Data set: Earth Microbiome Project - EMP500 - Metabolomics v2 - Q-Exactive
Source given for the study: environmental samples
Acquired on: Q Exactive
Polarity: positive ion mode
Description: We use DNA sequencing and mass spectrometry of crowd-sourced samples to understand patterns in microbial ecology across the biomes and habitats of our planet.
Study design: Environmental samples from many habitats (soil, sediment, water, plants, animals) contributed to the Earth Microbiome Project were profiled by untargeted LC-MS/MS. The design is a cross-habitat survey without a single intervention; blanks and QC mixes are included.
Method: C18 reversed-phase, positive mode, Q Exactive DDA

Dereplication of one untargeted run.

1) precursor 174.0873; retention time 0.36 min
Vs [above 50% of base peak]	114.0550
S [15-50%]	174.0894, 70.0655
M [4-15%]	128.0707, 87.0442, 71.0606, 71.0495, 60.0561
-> C6H12N3O3+; most likely C6H11N3O3 as [M+H]+. No structure assigned. Class: Carboxylic acids and derivatives. (p = 0.80).
Ranked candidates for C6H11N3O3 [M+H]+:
- 60% 2-oxoarginine, N=C(N)NCCCC(=O)C(=O)O
- 40% something else
Peak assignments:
- m/z 174.0894 precursor
- m/z 114.0550 C5H8NO2+ (CH4N2O lost)
- m/z 87.0442 C4H7O2+ (C2H5N3O lost)
- m/z 71.0606 C3H7N2+
- m/z 71.0495 C4H7O+
- m/z 70.0655 C4H8N+

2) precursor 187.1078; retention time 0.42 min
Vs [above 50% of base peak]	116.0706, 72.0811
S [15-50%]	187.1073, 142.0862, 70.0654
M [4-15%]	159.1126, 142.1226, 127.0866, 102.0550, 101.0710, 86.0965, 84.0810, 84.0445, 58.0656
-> C8H15N2O3+; most likely C8H14N2O3 as [M+H]+. No structure assigned. Class: Carboxylic acids and derivatives. (p = 0.93).
Ranked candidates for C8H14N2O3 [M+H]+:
- 47% Alanyl-proline, CC(N)C(=O)N1CCCC1C(=O)O
- 4% 1-[2-(methylamino)acetyl]pyrrolidine-2-carboxylic acid, CNCC(=O)N1CCCC1C(=O)O
- 49% something else
Peak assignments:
- m/z 187.1073 precursor
- m/z 159.1126 C7H15N2O2+ (CO lost)
- m/z 142.0862 C7H12NO2+ (CH3NO lost)
- m/z 127.0866 C6H11N2O+ (C2H4O2 lost)
- m/z 116.0706 C5H10NO2+ (C3H5NO lost)
- m/z 102.0550 C4H8NO2+ (C4H7NO lost)
- m/z 101.0710 C4H9N2O+ (C4H6O2 lost)
- m/z 86.0965 C5H12N+
- m/z 84.0810 C5H10N+
- m/z 84.0445 C4H6NO+
- m/z 72.0811 C4H10N+
- m/z 70.0654 C4H8N+
- m/z 58.0656 C3H8N+

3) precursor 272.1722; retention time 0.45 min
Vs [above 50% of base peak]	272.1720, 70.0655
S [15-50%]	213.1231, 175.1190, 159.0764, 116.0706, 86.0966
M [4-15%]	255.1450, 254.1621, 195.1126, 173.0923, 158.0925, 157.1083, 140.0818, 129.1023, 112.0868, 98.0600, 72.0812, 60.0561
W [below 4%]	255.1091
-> C11H22N5O3+; most likely C11H21N5O3 as [M+H]+. No structure assigned. Class: Carboxylic acids and derivatives. (p = 0.96).
Peak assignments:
- m/z 272.1720 precursor
- m/z 255.1450 C11H19N4O3+ (NH3 lost)
- m/z 254.1621 C11H20N5O2+ (H2O lost)
- m/z 213.1231 C10H17N2O3+ (CH5N3 lost)
- m/z 195.1126 C10H15N2O2+ (CH7N3O lost)
- m/z 175.1190 C6H15N4O2+ (C5H7NO lost)
- m/z 173.0923 C7H13N2O3+ (C4H9N3 lost)
- m/z 159.0764 C6H11N2O3+
- m/z 158.0925 C6H12N3O2+
- m/z 157.1083 C6H13N4O+
- m/z 140.0818 C6H10N3O+
- m/z 129.1023 C6H13N2O+
- m/z 116.0706 C5H10NO2+
- m/z 112.0868 C5H10N3+
- m/z 98.0600 C5H8NO+
- m/z 86.0966 C5H12N+
- m/z 72.0812 C4H10N+
- m/z 70.0655 C4H8N+

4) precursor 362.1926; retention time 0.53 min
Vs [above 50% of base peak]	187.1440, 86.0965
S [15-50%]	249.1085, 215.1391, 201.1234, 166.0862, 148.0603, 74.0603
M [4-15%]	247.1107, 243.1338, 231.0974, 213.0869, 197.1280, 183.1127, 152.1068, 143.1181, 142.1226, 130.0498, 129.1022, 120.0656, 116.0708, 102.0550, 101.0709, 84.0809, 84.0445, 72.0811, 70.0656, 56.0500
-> C15H28N3O7+; most likely C15H27N3O7 as [M+H]+. No structure assigned. Class: Polypeptides. (p = 0.99).
Ranked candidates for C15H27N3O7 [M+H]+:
- 12% Leu-Thr-Glu, CC(C)CC(N)C(=O)NC(C(=O)NC(CCC(=O)O)C(=O)O)C(C)O
- 9% Ile-Thr-Glu, CCC(C)C(N)C(=O)NC(C(=O)NC(CCC(=O)O)C(=O)O)C(C)O
- 79% something else
Peak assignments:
- m/z 249.1085 C9H17N2O6+
- m/z 243.1338 C11H19N2O4+
- m/z 231.0974 C9H15N2O5+
- m/z 215.1391 C10H19N2O3+
- m/z 213.0869 C9H13N2O4+
- m/z 201.1234 C9H17N2O3+
- m/z 197.1280 C10H17N2O2+
- m/z 187.1440 C9H19N2O2+
- m/z 183.1127 C9H15N2O2+
- m/z 166.0862 C9H12NO2+
- m/z 152.1068 C9H14NO+
- m/z 148.0603 C5H10NO4+
- m/z 143.1181 C7H15N2O+
- m/z 142.1226 C8H16NO+
- m/z 130.0498 C5H8NO3+
- m/z 129.1022 C6H13N2O+
- m/z 120.0656 C4H10NO3+
- m/z 116.0708 C5H10NO2+
- m/z 102.0550 C4H8NO2+
- m/z 101.0709 C4H9N2O+
- m/z 86.0965 C5H12N+
- m/z 84.0809 C5H10N+
- m/z 84.0445 C4H6NO+
- m/z 74.0603 C3H8NO+
- m/z 72.0811 C4H10N+
- m/z 70.0656 C4H8N+
- m/z 56.0500 C3H6N+

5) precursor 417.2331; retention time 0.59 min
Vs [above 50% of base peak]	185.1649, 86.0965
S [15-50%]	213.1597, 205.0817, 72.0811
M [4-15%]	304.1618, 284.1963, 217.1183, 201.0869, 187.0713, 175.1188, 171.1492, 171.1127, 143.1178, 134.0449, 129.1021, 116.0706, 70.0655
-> C18H33N4O7+; most likely C18H32N4O7 as [M+H]+. No structure assigned. Class: Polypeptides. (p = 0.96).
Peak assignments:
- m/z 284.1963 C14H26N3O3+
- m/z 217.1183 C9H17N2O4+
- m/z 213.1597 C11H21N2O2+
- m/z 205.0817 C7H13N2O5+
- m/z 201.0869 C8H13N2O4+
- m/z 187.0713 C7H11N2O4+
- m/z 185.1649 C10H21N2O+
- m/z 175.1188 C6H15N4O2+
- m/z 171.1492 C9H19N2O+
- m/z 171.1127 C8H15N2O2+
- m/z 143.1178 C7H15N2O+
- m/z 134.0449 C4H8NO4+
- m/z 129.1021 C6H13N2O+
- m/z 116.0706 C5H10NO2+
- m/z 86.0965 C5H12N+
- m/z 72.0811 C4H10N+
- m/z 70.0655 C4H8N+

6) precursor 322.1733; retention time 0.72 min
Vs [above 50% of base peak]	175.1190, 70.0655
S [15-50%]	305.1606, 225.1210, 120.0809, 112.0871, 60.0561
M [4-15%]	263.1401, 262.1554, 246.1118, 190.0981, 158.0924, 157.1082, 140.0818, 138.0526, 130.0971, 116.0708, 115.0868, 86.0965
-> C14H25N3NaO4+; most likely C14H25N3O4 as [M+Na]+. No structure assigned. Another ion of the same compound would help confirm this. (p = 0.92).
Peak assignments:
- m/z 263.1401 C14H19N2O3+ (H6NNaO lost)
- m/z 262.1554 C14H20N3O2+ (H5NaO2 lost)
- m/z 225.1210 C9H18N2NaO3+ (C5H7NO lost)
- m/z 158.0924 C6H12N3O2+
- m/z 140.0818 C6H10N3O+
- m/z 138.0526 C5H9NNaO2+
- m/z 130.0971 C5H12N3O+
- m/z 120.0809 C8H10N+
- m/z 116.0708 C5H10NO2+
- m/z 115.0868 C5H11N2O+
- m/z 112.0871 C5H10N3+
- m/z 86.0965 C5H12N+
- m/z 70.0655 C4H8N+

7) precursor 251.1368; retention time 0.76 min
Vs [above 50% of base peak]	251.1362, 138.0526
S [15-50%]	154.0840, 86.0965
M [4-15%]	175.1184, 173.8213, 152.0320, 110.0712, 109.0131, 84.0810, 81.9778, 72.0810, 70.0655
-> C11H20N2NaO3+; most likely C11H20N2O3 as [M+Na]+. No structure assigned. Class: Carboxylic acids and derivatives. (p = 0.94).
Ranked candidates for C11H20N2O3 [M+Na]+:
- 14% Leucylproline, CC(C)CC(N)C(=O)N1CCCC1C(=O)O
- 8% H-Ile-Pro-OH, CCC(C)C(N)C(=O)N1CCCC1C(=O)O
- 6% Pro-ile, CCC(C)C(NC(=O)C1CCCN1)C(=O)O
- 72% something else
Peak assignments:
- m/z 251.1362 precursor
- m/z 154.0840 C6H13NNaO2+ (C5H7NO lost)
- m/z 152.0320 C5H7NNaO3+ (C6H13N lost)
- m/z 138.0526 C5H9NNaO2+
- m/z 86.0965 C5H12N+
- m/z 84.0810 C5H10N+
- m/z 72.0810 C4H10N+
- m/z 70.0655 C4H8N+

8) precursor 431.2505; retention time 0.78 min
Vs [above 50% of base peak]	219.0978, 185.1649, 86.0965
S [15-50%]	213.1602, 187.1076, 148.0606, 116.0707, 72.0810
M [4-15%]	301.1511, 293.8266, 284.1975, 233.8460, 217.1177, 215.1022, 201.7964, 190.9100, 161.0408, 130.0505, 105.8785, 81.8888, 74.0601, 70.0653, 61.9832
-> C19H35N4O7+; most likely C19H34N4O7 as [M+H]+. No structure assigned. Class: Polypeptides. (p = 0.94).
Peak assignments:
- m/z 301.1511 C12H21N4O5+
- m/z 284.1975 C14H26N3O3+
- m/z 219.0978 C8H15N2O5+
- m/z 217.1177 C9H17N2O4+
- m/z 215.1022 C9H15N2O4+
- m/z 213.1602 C11H21N2O2+
- m/z 187.1076 C8H15N2O3+
- m/z 185.1649 C10H21N2O+
- m/z 148.0606 C5H10NO4+
- m/z 130.0505 C5H8NO3+
- m/z 116.0707 C5H10NO2+
- m/z 86.0965 C5H12N+
- m/z 74.0601 C3H8NO+
- m/z 72.0810 C4H10N+
- m/z 70.0653 C4H8N+
